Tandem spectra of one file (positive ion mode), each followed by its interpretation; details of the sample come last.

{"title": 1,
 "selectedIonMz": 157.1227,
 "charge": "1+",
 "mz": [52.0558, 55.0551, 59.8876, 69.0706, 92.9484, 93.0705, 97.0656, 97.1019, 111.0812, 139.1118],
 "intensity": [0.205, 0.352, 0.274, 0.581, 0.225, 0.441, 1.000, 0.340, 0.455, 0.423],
 "assignment": ["", "C4H7+", "", "C5H9+ (C4H8O2 lost)", "", "C7H9+ (C2H8O2 lost)", "C6H9O+ (C3H8O lost)", "C7H13+ (C2H4O2 lost)", "C7H11O+ (C2H6O lost)", "C9H15O+ (H2O lost)"]}
Interpretation: C9H17O2+; most likely C9H16O2 as [M+H]+. No structure assigned. Confidence 0.94. RT = 19.6 min.
Chance of each structure for C9H16O2 [M+H]+: Hept-trans-2-en-1-yl acetate, CCCCC=CCOC(C)=O: 0.25; Allyl hexanoate, C=CCOC(=O)CCCCC: 0.08; hex-2-en-1-yl propanoate, CCCC=CCOC(=O)CC: 0.05; Delta-nonalactone, CCCCC1CCCC(=O)O1: 0.04; not listed: 0.58

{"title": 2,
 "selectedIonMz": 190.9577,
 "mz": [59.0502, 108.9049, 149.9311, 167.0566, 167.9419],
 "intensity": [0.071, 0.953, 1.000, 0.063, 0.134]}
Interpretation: Unknown. RT = 19.7 min

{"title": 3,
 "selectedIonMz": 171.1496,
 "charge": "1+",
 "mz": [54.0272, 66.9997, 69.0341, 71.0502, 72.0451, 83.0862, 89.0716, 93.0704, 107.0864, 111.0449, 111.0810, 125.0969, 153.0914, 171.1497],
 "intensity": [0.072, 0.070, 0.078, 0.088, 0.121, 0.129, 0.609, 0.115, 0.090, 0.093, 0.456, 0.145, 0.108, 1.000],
 "assignment": ["", "", "C4H5O+", "C4H7O+", "C3H6NO+ (C6H13N lost)", "C6H11+ (C3H8N2O lost)", "C3H9N2O+ (C6H10 lost)", "C7H9+ (C2H10N2O lost)", "C8H11+ (CH8N2O lost)", "", "C7H11O+ (C2H8N2 lost)", "C8H13O+ (CH6N2 lost)", "", "precursor"]}
Interpretation: C9H19N2O+; most likely C9H18N2O as [M+H]+. No structure assigned. Confidence 0.95. RT = 19.9 min.
Chance of each structure for C9H18N2O [M+H]+: 3-Cyclohexyl-1,1-dimethylurea, CN(C)C(=O)NC1CCCCC1: 0.20; [(E)-hex-2-enyl] N,N-dimethylcarbamimidate, CCCC=CCOC(=N)N(C)C: 0.06; not listed: 0.74

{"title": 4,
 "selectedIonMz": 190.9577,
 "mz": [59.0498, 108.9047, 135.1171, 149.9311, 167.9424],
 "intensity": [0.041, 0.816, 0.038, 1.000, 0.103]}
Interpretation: No confident match or formula. RT = 19.9 min

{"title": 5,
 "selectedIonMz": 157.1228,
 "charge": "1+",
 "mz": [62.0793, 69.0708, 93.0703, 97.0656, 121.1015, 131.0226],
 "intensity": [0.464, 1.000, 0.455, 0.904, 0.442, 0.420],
 "assignment": ["", "C5H9+ (C4H8O2 lost)", "C7H9+ (C2H8O2 lost)", "C6H9O+ (C3H8O lost)", "C9H13+ (2 H2O lost)", ""]}
Interpretation: C9H17O2+; most likely C9H16O2 as [M+H]+. No structure assigned. Confidence 0.94. RT = 19.9 min.
Chance of each structure for C9H16O2 [M+H]+: Allyl hexanoate, C=CCOC(=O)CCCCC: 0.37; 5-methyl-5-(2-methylpropyl)oxolan-2-one, CC(C)CC1(C)CCC(=O)O1: 0.04; not listed: 0.59

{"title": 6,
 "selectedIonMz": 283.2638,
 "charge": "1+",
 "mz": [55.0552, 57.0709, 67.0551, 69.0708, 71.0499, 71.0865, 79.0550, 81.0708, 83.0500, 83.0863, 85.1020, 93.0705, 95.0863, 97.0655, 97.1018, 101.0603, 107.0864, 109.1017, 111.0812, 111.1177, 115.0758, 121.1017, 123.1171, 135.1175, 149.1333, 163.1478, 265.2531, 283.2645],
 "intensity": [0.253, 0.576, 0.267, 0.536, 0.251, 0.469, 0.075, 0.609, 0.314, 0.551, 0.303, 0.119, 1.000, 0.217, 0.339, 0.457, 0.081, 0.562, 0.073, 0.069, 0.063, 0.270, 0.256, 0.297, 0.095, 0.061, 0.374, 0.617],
 "assignment": ["C4H7+", "C4H9+", "C5H7+", "C5H9+", "C4H7O+", "C5H11+", "C6H7+", "C6H9+", "C5H7O+", "C6H11+", "C6H13+", "C7H9+", "C7H11+", "C6H9O+", "C7H13+", "C5H9O2+", "C8H11+", "C8H13+", "C7H11O+", "C8H15+", "C6H11O2+", "C9H13+", "C9H15+", "C10H15+", "C11H17+", "", "C18H33O+ (H2O lost)", "precursor"]}
Interpretation: C18H35O2+; most likely C18H34O2 as [M+H]+. No structure assigned. Confidence 0.81. RT = 20.0 min

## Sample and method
Source given for the study: C57BL/6
MS platform: Q-Exactive
Study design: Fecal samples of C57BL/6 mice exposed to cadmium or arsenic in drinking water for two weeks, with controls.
This injection: method: nanoLC Q-Exactive positive DDA
Data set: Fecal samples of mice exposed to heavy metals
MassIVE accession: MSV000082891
